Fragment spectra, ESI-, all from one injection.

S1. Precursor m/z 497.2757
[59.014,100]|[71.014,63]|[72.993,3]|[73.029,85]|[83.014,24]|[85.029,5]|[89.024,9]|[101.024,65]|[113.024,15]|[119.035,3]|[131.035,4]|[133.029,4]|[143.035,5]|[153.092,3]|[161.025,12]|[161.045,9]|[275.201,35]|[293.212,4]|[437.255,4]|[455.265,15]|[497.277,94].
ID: Ion C26H41O9-, likely [M-H]- of C26H42O9; structure open. (p = 0.97). CE 27.5.
Peak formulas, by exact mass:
- 59.014 C2H3O2-
- 71.014 C3H3O2-
- 73.029 C3H5O2-
- 83.014 C4H3O2-
- 85.029 C4H5O2-
- 89.024 C3H5O3-
- 101.024 C4H5O3-
- 113.024 C5H5O3-
- 133.029 C8H5O2-
- 143.035 C6H7O4-
- 161.025 C9H5O3-
- 161.045 C6H9O5-
- 275.201 C18H27O2-
- 293.212 C18H29O3-
- 455.265 C24H39O8- loss of C2H2O
- 497.277 C26H41O9- precursor

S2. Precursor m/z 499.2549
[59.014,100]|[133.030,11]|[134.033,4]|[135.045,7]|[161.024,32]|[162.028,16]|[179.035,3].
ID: No annotation. CE 27.5.

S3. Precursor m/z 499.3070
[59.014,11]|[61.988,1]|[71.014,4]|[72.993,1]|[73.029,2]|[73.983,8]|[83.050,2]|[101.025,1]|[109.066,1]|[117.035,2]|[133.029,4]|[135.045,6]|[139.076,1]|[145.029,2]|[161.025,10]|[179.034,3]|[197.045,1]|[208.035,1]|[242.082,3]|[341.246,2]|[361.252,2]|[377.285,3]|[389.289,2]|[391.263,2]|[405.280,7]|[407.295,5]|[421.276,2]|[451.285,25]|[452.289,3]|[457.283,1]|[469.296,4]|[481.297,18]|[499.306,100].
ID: The ion is C30H43O6-. (p = 1.00). CE 27.5.
Peak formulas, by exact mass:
- 59.014 C2H3O2-
- 71.014 C3H3O2-
- 72.993 C2HO3-
- 73.029 C3H5O2-
- 83.050 C5H7O-
- 101.025 C4H5O3-
- 109.066 C7H9O-
- 117.035 C8H5O-
- 133.029 C8H5O2-
- 135.045 C8H7O2-
- 139.076 C8H11O2-
- 145.029 C9H5O2-
- 161.025 C9H5O3-
- 197.045 C9H9O5-
- 377.285 C27H37O-
- 405.280 C28H37O2- loss of C2H6O4
- 407.295 C28H39O2- loss of C2H4O4
- 421.276 C28H37O3- loss of C2H6O3
- 451.285 C29H39O4- loss of CH4O2
- 469.296 C29H41O5- loss of CH2O
- 481.297 C30H41O5- loss of H2O
- 499.306 C30H43O6- precursor

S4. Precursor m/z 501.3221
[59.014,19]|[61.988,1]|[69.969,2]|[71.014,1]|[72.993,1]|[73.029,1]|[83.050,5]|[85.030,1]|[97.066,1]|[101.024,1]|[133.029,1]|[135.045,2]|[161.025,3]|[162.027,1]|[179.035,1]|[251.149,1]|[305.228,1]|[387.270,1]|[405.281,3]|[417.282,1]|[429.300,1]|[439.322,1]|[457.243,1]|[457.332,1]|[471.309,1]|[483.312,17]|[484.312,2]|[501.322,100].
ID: The ion is C30H45O6-. (p = 0.98). CE 27.5.
Peak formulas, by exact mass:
- 59.014 C2H3O2-
- 71.014 C3H3O2-
- 83.050 C5H7O-
- 101.024 C4H5O3-
- 133.029 C8H5O2-
- 135.045 C8H7O2-
- 161.025 C9H5O3-
- 179.035 C9H7O4-
- 305.228 C23H29-
- 387.270 C28H35O-
- 405.281 C28H37O2- loss of C2H8O4
- 417.282 C29H37O2- loss of CH8O4
- 439.322 C29H43O3- loss of CH2O3
- 457.332 C29H45O4- loss of CO2
- 483.312 C30H43O5- loss of H2O
- 501.322 C30H45O6- precursor

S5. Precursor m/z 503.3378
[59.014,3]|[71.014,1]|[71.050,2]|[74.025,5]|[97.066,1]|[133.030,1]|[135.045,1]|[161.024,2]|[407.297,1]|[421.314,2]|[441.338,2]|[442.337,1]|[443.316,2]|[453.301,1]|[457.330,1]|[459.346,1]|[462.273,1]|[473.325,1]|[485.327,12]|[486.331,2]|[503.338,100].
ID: The ion is C30H47O6-. (p = 1.00). CE 27.5.
Peak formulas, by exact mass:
- 59.014 C2H3O2-
- 71.014 C3H3O2-
- 71.050 C4H7O-
- 97.066 C6H9O-
- 133.030 C8H5O2-
- 135.045 C8H7O2-
- 161.024 C9H5O3-
- 407.297 C28H39O2- loss of C2H8O4
- 441.338 C29H45O3- loss of CH2O3
- 443.316 C28H43O4- loss of C2H4O2
- 453.301 C29H41O4- loss of CH6O2
- 485.327 C30H45O5- loss of H2O
- 503.338 C30H47O6- precursor

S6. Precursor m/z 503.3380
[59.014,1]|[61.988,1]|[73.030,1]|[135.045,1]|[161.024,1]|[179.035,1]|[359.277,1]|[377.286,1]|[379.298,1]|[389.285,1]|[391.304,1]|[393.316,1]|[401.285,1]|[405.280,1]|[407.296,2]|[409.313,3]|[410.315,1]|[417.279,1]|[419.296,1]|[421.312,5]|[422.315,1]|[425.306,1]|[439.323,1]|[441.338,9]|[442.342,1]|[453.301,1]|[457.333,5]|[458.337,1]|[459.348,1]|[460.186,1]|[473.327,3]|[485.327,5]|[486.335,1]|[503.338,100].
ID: The ion is C30H47O6-. Class: Prenol lipids. (p = 1.00). CE 27.5.
Peak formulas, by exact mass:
- 59.014 C2H3O2-
- 73.030 C3H5O2-
- 135.045 C8H7O2-
- 161.024 C9H5O3-
- 179.035 C9H7O4-
- 377.286 C27H37O-
- 393.316 C28H41O-
- 401.285 C29H37O-
- 405.280 C28H37O2- loss of C2H10O4
- 407.296 C28H39O2- loss of C2H8O4
- 409.313 C28H41O2- loss of C2H6O4
- 419.296 C29H39O2- loss of CH8O4
- 421.312 C29H41O2- loss of CH6O4
- 425.306 C28H41O3- loss of C2H6O3
- 439.323 C29H43O3- loss of CH2O2 + H2O
- 441.338 C29H45O3- loss of CH2O3
- 453.301 C29H41O4- loss of CH6O2
- 457.333 C29H45O4- loss of CH2O2
- 473.327 C29H45O5- loss of CH2O
- 485.327 C30H45O5- loss of H2O
- 503.338 C30H47O6- precursor

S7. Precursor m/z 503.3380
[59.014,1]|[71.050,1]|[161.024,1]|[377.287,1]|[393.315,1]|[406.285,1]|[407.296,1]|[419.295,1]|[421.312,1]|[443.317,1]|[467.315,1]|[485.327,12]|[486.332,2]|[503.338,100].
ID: The ion is C30H47O6-. Class: Prenol lipids. (p = 1.00). CE 27.5.
Peak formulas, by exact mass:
- 59.014 C2H3O2-
- 71.050 C4H7O-
- 161.024 C9H5O3-
- 377.287 C27H37O-
- 407.296 C28H39O2- loss of C2H8O4
- 421.312 C29H41O2- loss of CH6O4
- 443.317 C28H43O4- loss of C2H4O2
- 485.327 C30H45O5- loss of H2O
- 503.338 C30H47O6- precursor

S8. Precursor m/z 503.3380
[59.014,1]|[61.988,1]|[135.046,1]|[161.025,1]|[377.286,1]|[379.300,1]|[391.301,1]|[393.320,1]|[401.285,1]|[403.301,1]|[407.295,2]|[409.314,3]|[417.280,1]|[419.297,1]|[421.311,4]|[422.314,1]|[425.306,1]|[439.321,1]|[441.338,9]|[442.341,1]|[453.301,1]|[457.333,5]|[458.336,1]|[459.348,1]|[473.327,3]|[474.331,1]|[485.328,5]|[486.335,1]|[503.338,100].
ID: The ion is C30H47O6-. (p = 1.00). CE 27.5.
Peak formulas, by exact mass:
- 59.014 C2H3O2-
- 135.046 C8H7O2-
- 161.025 C9H5O3-
- 377.286 C27H37O-
- 391.301 C28H39O-
- 401.285 C29H37O-
- 403.301 C29H39O-
- 417.280 C29H37O2- loss of CH10O4
- 419.297 C29H39O2- loss of CH8O4
- 421.311 C29H41O2- loss of CH6O4
- 425.306 C28H41O3- loss of C2H6O3
- 441.338 C29H45O3- loss of CH2O3
- 453.301 C29H41O4- loss of CH6O2
- 457.333 C29H45O4- loss of CH2O2
- 459.348 C29H47O4- loss of CO2
- 473.327 C29H45O5- loss of CH2O
- 485.328 C30H45O5- loss of H2O
- 503.338 C30H47O6- precursor

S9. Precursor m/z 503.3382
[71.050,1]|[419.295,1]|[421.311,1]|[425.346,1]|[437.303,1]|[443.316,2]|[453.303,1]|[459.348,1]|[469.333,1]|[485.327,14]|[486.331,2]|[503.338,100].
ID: The ion is C30H47O6-. Class: Prenol lipids. (p = 1.00). CE 27.5.
Peak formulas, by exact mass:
- 71.050 C4H7O-
- 453.303 C29H41O4- loss of CH6O2
- 485.327 C30H45O5- loss of H2O
- 503.338 C30H47O6- precursor

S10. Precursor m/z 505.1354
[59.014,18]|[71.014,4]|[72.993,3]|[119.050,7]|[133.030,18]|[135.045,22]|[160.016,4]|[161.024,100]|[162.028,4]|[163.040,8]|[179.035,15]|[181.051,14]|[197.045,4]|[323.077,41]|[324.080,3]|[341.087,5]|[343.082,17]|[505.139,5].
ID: Ion C24H25O12-, likely [M-H]- of C24H26O12; structure open. (p = 0.98). CE 27.5.
Peak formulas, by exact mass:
- 59.014 C2H3O2-
- 119.050 C8H7O-
- 133.030 C8H5O2-
- 135.045 C8H7O2-
- 161.024 C9H5O3-
- 163.040 C9H7O3-
- 179.035 C9H7O4-
- 181.051 C9H9O4-
- 505.139 C24H25O12- precursor

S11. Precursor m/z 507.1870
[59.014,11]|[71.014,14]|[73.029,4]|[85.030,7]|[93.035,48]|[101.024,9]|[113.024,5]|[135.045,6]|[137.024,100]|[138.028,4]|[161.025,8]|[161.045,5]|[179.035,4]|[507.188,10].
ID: Ion C25H31O11-, likely [M-H]- of C25H32O11; structure open. (p = 0.96). CE 27.5.
Peak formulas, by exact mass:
- 59.014 C2H3O2-
- 71.014 C3H3O2-
- 73.029 C3H5O2-
- 85.030 C4H5O2-
- 93.035 C6H5O-
- 101.024 C4H5O3-
- 113.024 C5H5O3-
- 135.045 C8H7O2-
- 137.024 C7H5O3-
- 161.025 C9H5O3-
- 161.045 C6H9O5-
- 507.188 C25H31O11- precursor

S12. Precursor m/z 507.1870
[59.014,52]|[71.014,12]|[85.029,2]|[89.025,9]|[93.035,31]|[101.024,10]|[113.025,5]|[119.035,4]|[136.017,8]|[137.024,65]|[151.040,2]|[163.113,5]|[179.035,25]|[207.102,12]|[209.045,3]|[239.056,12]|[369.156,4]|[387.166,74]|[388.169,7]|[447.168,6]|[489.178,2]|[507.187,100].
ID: Ion C25H31O11-, likely [M-H]- of C25H32O11; structure open. Class: Fatty Acyls. (p = 1.00). CE 27.5.
Peak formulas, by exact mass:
- 59.014 C2H3O2-
- 71.014 C3H3O2-
- 89.025 C3H5O3-
- 93.035 C6H5O-
- 101.024 C4H5O3-
- 113.025 C5H5O3-
- 119.035 C4H7O4-
- 136.017 C7H4O3-•
- 137.024 C7H5O3-
- 163.113 C11H15O-
- 179.035 C9H7O4-
- 207.102 C12H15O3-
- 209.045 C10H9O5-
- 239.056 C11H11O6-
- 369.156 C18H25O8-
- 387.166 C18H27O9-
- 447.168 C23H27O9- loss of C2H4O2
- 507.187 C25H31O11- precursor
Candidates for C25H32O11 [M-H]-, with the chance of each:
- O=C(O)CC1CCC(=O)C1CC=CCCOC1OC(COC(=O)c2ccc(O)cc2)C(O)C(O)C1O (in silico), p=12%
- none of these, p=88%

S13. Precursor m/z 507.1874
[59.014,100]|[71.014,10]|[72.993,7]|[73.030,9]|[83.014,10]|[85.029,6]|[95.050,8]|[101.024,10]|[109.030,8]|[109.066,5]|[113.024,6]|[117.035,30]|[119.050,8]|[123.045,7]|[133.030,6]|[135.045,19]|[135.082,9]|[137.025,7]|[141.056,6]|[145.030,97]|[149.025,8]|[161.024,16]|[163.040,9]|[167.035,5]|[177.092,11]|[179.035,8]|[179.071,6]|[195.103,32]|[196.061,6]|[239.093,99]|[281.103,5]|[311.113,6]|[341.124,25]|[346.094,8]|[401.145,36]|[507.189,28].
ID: Ion C25H31O11-, likely [M-H]- of C25H32O11; structure open. (p = 0.92). CE 27.5.
Peak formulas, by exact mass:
- 59.014 C2H3O2-
- 71.014 C3H3O2-
- 72.993 C2HO3-
- 73.030 C3H5O2-
- 83.014 C4H3O2-
- 85.029 C4H5O2-
- 95.050 C6H7O-
- 101.024 C4H5O3-
- 109.030 C6H5O2-
- 109.066 C7H9O-
- 113.024 C5H5O3-
- 117.035 C8H5O-
- 119.050 C8H7O-
- 123.045 C7H7O2-
- 133.030 C8H5O2-
- 135.045 C8H7O2-
- 135.082 C9H11O-
- 137.025 C7H5O3-
- 141.056 C7H9O3-
- 145.030 C9H5O2-
- 149.025 C8H5O3-
- 161.024 C9H5O3-
- 163.040 C9H7O3-
- 167.035 C8H7O4-
- 177.092 C11H13O2-
- 179.035 C9H7O4-
- 179.071 C10H11O3-
- 195.103 C11H15O3-
- 239.093 C12H15O5-
- 281.103 C14H17O6-
- 341.124 C16H21O8-
- 401.145 C18H25O10-
- 507.189 C25H31O11- precursor

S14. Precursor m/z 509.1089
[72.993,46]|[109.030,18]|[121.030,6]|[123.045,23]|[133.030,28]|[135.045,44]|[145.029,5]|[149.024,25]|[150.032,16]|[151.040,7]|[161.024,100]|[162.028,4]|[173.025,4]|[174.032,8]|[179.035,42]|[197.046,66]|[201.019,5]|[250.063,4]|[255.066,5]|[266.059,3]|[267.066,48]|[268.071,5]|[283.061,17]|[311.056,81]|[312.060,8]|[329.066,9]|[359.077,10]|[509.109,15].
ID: The ion is C26H21O11-. (p = 0.99). CE 27.5.
Peak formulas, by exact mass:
- 72.993 C2HO3-
- 109.030 C6H5O2-
- 121.030 C7H5O2-
- 123.045 C7H7O2-
- 133.030 C8H5O2-
- 135.045 C8H7O2-
- 145.029 C9H5O2-
- 149.024 C8H5O3-
- 150.032 C8H6O3-•
- 151.040 C8H7O3-
- 161.024 C9H5O3-
- 179.035 C9H7O4-
- 197.046 C9H9O5-
- 255.066 C15H11O4-
- 267.066 C16H11O4-
- 283.061 C16H11O5-
- 311.056 C17H11O6-
- 329.066 C17H13O7-
- 509.109 C26H21O11- precursor

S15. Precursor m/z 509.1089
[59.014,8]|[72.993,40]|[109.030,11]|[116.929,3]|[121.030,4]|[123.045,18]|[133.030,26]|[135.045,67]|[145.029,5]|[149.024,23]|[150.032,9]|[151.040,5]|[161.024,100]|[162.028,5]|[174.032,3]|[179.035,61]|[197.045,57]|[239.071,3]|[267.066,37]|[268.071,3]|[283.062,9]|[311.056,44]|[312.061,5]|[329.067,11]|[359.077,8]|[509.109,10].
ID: The ion is C26H21O11-. (p = 0.99). CE 27.5.
Peak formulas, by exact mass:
- 59.014 C2H3O2-
- 72.993 C2HO3-
- 109.030 C6H5O2-
- 121.030 C7H5O2-
- 123.045 C7H7O2-
- 133.030 C8H5O2-
- 135.045 C8H7O2-
- 145.029 C9H5O2-
- 149.024 C8H5O3-
- 151.040 C8H7O3-
- 161.024 C9H5O3-
- 179.035 C9H7O4-
- 197.045 C9H9O5-
- 267.066 C16H11O4-
- 283.062 C16H11O5-
- 311.056 C17H11O6-
- 329.067 C17H13O7-
- 359.077 C18H15O8-
- 509.109 C26H21O11- precursor

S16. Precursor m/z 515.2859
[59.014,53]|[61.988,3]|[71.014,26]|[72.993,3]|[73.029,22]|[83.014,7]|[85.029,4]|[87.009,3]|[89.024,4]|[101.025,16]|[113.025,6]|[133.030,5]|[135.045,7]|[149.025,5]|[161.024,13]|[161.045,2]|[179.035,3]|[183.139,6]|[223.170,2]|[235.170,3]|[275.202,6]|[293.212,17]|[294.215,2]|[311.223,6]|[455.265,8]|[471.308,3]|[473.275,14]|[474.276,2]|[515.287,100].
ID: The ion is C26H43O10-. (p = 1.00). CE 27.5.
Peak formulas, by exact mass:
- 59.014 C2H3O2-
- 71.014 C3H3O2-
- 72.993 C2HO3-
- 73.029 C3H5O2-
- 83.014 C4H3O2-
- 85.029 C4H5O2-
- 87.009 C3H3O3-
- 89.024 C3H5O3-
- 101.025 C4H5O3-
- 113.025 C5H5O3-
- 133.030 C8H5O2-
- 135.045 C8H7O2-
- 149.025 C8H5O3-
- 161.024 C9H5O3-
- 179.035 C9H7O4-
- 183.139 C11H19O2-
- 223.170 C14H23O2-
- 235.170 C15H23O2-
- 275.202 C18H27O2-
- 293.212 C18H29O3-
- 311.223 C18H31O4-
- 455.265 C24H39O8- loss of C2H4O2
- 515.287 C26H43O10- precursor

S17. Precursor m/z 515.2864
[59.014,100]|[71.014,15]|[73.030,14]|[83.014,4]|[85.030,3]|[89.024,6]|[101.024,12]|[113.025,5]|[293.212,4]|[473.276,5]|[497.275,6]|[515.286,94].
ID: Ion C26H43O10-, likely [M-H]- of C26H44O10; structure open. (p = 0.75). CE 27.5.
Peak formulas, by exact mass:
- 59.014 C2H3O2-
- 71.014 C3H3O2-
- 73.030 C3H5O2-
- 83.014 C4H3O2-
- 89.024 C3H5O3-
- 101.024 C4H5O3-
- 113.025 C5H5O3-
- 473.276 C24H41O9- loss of C2H2O
- 497.275 C26H41O9- loss of H2O
- 515.286 C26H43O10- precursor

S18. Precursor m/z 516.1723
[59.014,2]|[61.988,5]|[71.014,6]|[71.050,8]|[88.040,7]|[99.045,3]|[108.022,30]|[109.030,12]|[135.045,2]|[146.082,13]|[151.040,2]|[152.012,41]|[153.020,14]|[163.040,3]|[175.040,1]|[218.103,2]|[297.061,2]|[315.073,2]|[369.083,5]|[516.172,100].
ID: The ion is C22H30NO13-. Class: Organooxygen compounds. (p = 0.91). CE 27.5.
Peak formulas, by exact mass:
- 59.014 C2H3O2-
- 71.014 C3H3O2-
- 71.050 C4H7O-
- 88.040 C3H6NO2-
- 99.045 C5H7O2-
- 108.022 C6H4O2-•
- 109.030 C6H5O2-
- 135.045 C8H7O2-
- 146.082 C6H12NO3-
- 151.040 C8H7O3-
- 152.012 C7H4O4-•
- 153.020 C7H5O4-
- 163.040 C9H7O3-
- 218.103 C9H16NO5-
- 297.061 C13H13O8-
- 315.073 C13H15O9-
- 369.083 C16H17O10-
- 516.172 C22H30NO13- precursor

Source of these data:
Source given for the study: Perilla frutescens
Instrument: Q Exactive
Project: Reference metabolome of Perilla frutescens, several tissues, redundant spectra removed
